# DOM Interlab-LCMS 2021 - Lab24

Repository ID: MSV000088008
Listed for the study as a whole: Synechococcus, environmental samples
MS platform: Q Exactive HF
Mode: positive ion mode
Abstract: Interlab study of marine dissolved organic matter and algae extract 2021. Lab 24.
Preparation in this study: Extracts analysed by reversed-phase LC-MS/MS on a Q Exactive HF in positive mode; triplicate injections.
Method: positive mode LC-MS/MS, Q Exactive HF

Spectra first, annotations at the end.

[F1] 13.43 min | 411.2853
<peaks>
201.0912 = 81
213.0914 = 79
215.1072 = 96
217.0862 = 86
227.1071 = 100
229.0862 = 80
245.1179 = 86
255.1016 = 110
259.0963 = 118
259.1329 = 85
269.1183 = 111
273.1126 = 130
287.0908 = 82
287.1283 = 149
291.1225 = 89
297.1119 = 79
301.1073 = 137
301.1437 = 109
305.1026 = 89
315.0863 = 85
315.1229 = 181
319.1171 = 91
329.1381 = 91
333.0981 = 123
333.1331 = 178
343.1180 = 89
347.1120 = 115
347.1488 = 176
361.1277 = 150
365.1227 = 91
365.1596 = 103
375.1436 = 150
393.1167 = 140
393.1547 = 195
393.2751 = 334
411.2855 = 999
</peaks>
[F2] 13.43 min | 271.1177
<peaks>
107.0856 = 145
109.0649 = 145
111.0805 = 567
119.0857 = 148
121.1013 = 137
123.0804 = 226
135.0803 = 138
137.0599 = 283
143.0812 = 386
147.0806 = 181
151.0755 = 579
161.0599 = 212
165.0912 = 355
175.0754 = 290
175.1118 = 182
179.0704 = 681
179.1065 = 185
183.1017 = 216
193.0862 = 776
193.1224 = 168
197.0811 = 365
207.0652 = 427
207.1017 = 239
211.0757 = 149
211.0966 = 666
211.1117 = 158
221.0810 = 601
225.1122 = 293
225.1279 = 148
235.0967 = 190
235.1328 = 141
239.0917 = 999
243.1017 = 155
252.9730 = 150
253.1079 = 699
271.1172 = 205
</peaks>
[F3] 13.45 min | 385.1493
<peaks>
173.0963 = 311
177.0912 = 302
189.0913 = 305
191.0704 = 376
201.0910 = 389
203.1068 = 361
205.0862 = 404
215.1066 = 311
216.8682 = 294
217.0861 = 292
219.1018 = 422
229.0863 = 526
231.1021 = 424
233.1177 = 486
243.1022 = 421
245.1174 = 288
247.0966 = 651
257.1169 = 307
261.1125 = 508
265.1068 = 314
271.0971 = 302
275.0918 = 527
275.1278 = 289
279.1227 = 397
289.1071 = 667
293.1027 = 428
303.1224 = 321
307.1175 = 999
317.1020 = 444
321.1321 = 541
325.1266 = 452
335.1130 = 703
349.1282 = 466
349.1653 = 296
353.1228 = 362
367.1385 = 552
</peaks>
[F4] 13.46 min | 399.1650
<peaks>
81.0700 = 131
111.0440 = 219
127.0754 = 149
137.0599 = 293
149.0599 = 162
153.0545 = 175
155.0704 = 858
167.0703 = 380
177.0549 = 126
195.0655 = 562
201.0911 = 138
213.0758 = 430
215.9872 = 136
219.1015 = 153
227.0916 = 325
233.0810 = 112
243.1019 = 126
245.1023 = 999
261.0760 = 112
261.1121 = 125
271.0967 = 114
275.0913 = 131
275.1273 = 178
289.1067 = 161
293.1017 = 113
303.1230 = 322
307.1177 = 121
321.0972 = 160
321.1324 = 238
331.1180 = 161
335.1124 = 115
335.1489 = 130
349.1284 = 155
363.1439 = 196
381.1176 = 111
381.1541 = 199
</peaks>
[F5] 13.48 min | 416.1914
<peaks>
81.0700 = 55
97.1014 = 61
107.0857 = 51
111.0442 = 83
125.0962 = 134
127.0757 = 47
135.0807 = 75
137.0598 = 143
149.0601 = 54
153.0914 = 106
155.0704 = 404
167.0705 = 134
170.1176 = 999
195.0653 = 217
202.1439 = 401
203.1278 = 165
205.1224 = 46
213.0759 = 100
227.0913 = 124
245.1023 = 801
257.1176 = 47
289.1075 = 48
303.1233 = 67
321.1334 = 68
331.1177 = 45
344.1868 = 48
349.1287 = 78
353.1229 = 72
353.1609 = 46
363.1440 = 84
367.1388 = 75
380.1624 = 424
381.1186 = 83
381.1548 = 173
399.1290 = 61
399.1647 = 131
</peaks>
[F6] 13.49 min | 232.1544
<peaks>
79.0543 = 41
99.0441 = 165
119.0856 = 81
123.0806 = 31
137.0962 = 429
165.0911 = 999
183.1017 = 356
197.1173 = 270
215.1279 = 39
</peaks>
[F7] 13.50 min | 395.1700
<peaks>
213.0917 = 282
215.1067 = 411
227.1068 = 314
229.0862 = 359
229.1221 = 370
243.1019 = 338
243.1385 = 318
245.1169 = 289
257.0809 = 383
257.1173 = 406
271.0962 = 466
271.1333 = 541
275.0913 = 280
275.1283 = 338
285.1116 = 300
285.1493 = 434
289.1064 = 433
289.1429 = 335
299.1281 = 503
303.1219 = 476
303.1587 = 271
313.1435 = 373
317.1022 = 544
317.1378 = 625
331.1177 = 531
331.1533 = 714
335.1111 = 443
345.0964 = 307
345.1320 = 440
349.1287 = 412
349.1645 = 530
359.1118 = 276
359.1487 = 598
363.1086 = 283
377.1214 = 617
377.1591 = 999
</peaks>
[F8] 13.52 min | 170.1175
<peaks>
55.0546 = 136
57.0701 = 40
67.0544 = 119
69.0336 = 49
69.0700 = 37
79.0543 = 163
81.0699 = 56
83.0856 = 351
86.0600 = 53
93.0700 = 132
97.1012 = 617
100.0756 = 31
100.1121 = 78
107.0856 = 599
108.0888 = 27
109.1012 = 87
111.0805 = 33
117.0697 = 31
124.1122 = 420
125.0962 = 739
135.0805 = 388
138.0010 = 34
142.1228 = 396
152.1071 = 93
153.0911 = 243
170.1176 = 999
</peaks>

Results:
F1 (411.2853): Not annotated.
F2 (271.1177): Ion formula C13H19O6+; adduct and structure open. Estimated probability 1.00.
Annotated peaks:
  271.1172 precursor
  253.1079 C13H17O5+ (loss of H2O)
  239.0917 C12H15O5+ (loss of CH4O)
  235.0967 C13H15O4+ (loss of 2 H2O)
  225.1122 C12H17O4+ (loss of CH2O2)
  221.0810 C12H13O4+ (loss of CH6O2)
  211.0966 C11H15O4+ (loss of C2H4O2)
  207.1017 C12H15O3+ (loss of CH2O2 + H2O)
  207.0652 C11H11O4+ (loss of C2H8O2)
  197.0811 C10H13O4+ (loss of C3H6O2)
  193.1224 C12H17O2+ (loss of CH2O4)
  193.0862 C11H13O3+ (loss of C2H6O3)
  183.1017 C10H15O3+ (loss of C3H4O3)
  179.1065 C11H15O2+ (loss of C2H4O4)
  179.0704 C10H11O3+ (loss of C3H8O3)
  175.1118 C12H15O+ (loss of CH4O5)
  175.0754 C11H11O2+ (loss of C2H8O4)
  165.0912 C10H13O2+
  161.0599 C10H9O2+
  151.0755 C9H11O2+
  147.0806 C10H11O+
  137.0599 C8H9O2+
  135.0803 C9H11O+
  123.0804 C8H11O+
  121.1013 C9H13+
  119.0857 C9H11+
  111.0805 C7H11O+
  109.0649 C7H9O+
  107.0856 C8H11+
F3 (385.1493): C18H25O9+; most likely C18H24O9 as [M+H]+. No structure assigned.
Annotated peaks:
  367.1385 C18H23O8+ (loss of H2O)
  353.1228 C17H21O8+ (loss of CH4O)
  349.1282 C18H21O7+ (loss of 2 H2O)
  335.1130 C17H19O7+ (loss of CH6O2)
  317.1020 C17H17O6+ (loss of CH8O3)
  307.1175 C16H19O6+ (loss of C2H6O3)
  303.1224 C17H19O5+ (loss of CH6O4)
  293.1027 C15H17O6+ (loss of C3H8O3)
  289.1071 C16H17O5+ (loss of C2H8O4)
  279.1227 C15H19O5+
  275.1278 C16H19O4+
  275.0918 C15H15O5+
  271.0971 C16H15O4+
  265.1068 C14H17O5+
  261.1125 C15H17O4+
  257.1169 C16H17O3+
  247.0966 C14H15O4+
  245.1174 C15H17O3+
  243.1022 C15H15O3+
  233.1177 C14H17O3+
  231.1021 C14H15O3+
  219.1018 C13H15O3+
  217.0861 C13H13O3+
  215.1066 C14H15O2+
  205.0862 C12H13O3+
  203.1068 C13H15O2+
  201.0910 C13H13O2+
  191.0704 C11H11O3+
  189.0913 C12H13O2+
  177.0912 C11H13O2+
  173.0963 C12H13O+
F4 (399.1650): C19H27O9+; most likely C19H26O9 as [M+H]+. No structure assigned. Estimated probability 0.94.
Annotated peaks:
  381.1541 C19H25O8+ (loss of H2O)
  363.1439 C19H23O7+ (loss of 2 H2O)
  349.1284 C18H21O7+ (loss of CH6O2)
  335.1489 C18H23O6+ (loss of CH2O2 + H2O)
  335.1124 C17H19O7+ (loss of C2H8O2)
  331.1180 C18H19O6+ (loss of CH8O3)
  321.0972 C16H17O7+ (loss of C3H10O2)
  307.1177 C16H19O6+ (loss of C3H8O3)
  303.1230 C17H19O5+ (loss of C2H8O4)
  293.1017 C15H17O6+
  289.1067 C16H17O5+
  275.1273 C16H19O4+
  271.0967 C16H15O4+
  261.1121 C15H17O4+
  245.1023 C11H17O6+
  233.0810 C13H13O4+
  227.0916 C11H15O5+
  219.1015 C13H15O3+
  213.0758 C10H13O5+
  201.0911 C13H13O2+
  195.0655 C10H11O4+
  177.0549 C10H9O3+
  167.0703 C9H11O3+
  155.0704 C8H11O3+
  153.0545 C8H9O3+
  149.0599 C9H9O2+
  137.0599 C8H9O2+
  127.0754 C7H11O2+
  111.0440 C6H7O2+
  81.0700 C6H9+
F5 (416.1914): Ion formula C19H30NO9+; adduct and structure open.
Annotated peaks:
  399.1647 C19H27O9+ (loss of NH3)
  381.1548 C19H25O8+ (loss of H2O + NH3)
  367.1388 C18H23O8+ (loss of CH7NO)
  363.1440 C19H23O7+ (loss of 2 H2O + NH3)
  353.1609 C18H25O7+ (loss of CH5NO2)
  353.1229 C17H21O8+ (loss of C2H9NO)
  349.1287 C18H21O7+ (loss of CH9NO2)
  331.1177 C18H19O6+ (loss of CH11NO3)
  321.1334 C17H21O6+ (loss of C2H9NO3)
  303.1233 C17H19O5+
  289.1075 C16H17O5+
  257.1176 C16H17O3+
  245.1023 C11H17O6+
  227.0913 C11H15O5+
  213.0759 C10H13O5+
  205.1224 C13H17O2+
  203.1278 C10H19O4+
  202.1439 C10H20NO3+
  195.0653 C10H11O4+
  170.1176 C9H16NO2+
  167.0705 C9H11O3+
  155.0704 C8H11O3+
  153.0914 C9H13O2+
  149.0601 C9H9O2+
  137.0598 C8H9O2+
  135.0807 C9H11O+
  127.0757 C7H11O2+
  125.0962 C8H13O+
  111.0442 C6H7O2+
  107.0857 C8H11+
  97.1014 C7H13+
  81.0700 C6H9+
F6 (232.1544): Ion formula C11H22NO4+; adduct and structure open.
Annotated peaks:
  197.1173 C11H17O3+ (loss of H2O + NH3)
  183.1017 C10H15O3+ (loss of CH7NO)
  165.0911 C10H13O2+ (loss of CH9NO2)
  137.0962 C9H13O+ (loss of C2H9NO3)
  119.0856 C9H11+
  99.0441 C5H7O2+
  79.0543 C6H7+
F7 (395.1700): C20H27O8+; most likely C20H26O8 as [M+H]+. No structure assigned.
Annotated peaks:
  377.1591 C20H25O7+ (loss of H2O)
  359.1487 C20H23O6+ (loss of 2 H2O)
  349.1645 C19H25O6+ (loss of CH2O2)
  349.1287 C18H21O7+ (loss of C2H6O)
  331.1177 C18H19O6+ (loss of C2H8O2)
  317.1378 C18H21O5+ (loss of C2H6O3)
  317.1022 C17H17O6+ (loss of C3H10O2)
  313.1435 C19H21O4+ (loss of CH6O4)
  303.1587 C18H23O4+ (loss of C2H4O4)
  299.1281 C18H19O4+ (loss of C2H8O4)
  289.1429 C17H21O4+
  289.1064 C16H17O5+
  285.1493 C18H21O3+
  285.1116 C17H17O4+
  275.1283 C16H19O4+
  275.0913 C15H15O5+
  271.1333 C17H19O3+
  257.1173 C16H17O3+
  245.1169 C15H17O3+
  243.1385 C16H19O2+
  243.1019 C15H15O3+
  229.1221 C15H17O2+
  229.0862 C14H13O3+
  227.1068 C15H15O2+
  215.1067 C14H15O2+
  213.0917 C14H13O2+
F8 (170.1175): Ion formula C9H16NO2+; adduct and structure open. Estimated probability 1.00. Co-elutes with F5, which gives this ion as a fragment: possibly formed in the source.
Annotated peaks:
  170.1176 precursor
  153.0911 C9H13O2+ (loss of NH3)
  152.1071 C9H14NO+ (loss of H2O)
  142.1228 C8H16NO+ (loss of CO)
  135.0805 C9H11O+ (loss of H2O + NH3)
  125.0962 C8H13O+ (loss of CH3NO)
  124.1122 C8H14N+ (loss of CH2O2)
  117.0697 C9H9+ (loss of 2 H2O + NH3)
  111.0805 C7H11O+ (loss of C2H5NO)
  109.1012 C8H13+ (loss of CH3NO2)
  107.0856 C8H11+ (loss of CH5NO2)
  100.1121 C6H14N+ (loss of C3H2O2)
  100.0756 C5H10NO+ (loss of C4H6O)
  97.1012 C7H13+ (loss of C2H3NO2)
  93.0700 C7H9+ (loss of C2H7NO2)
  86.0600 C4H8NO+ (loss of C5H8O)
  83.0856 C6H11+ (loss of C3H5NO2)
  81.0699 C6H9+ (loss of C3H7NO2)
  79.0543 C6H7+ (loss of C3H9NO2)
  69.0700 C5H9+
  69.0336 C4H5O+
  67.0544 C5H7+
  57.0701 C4H9+
  55.0546 C4H7+
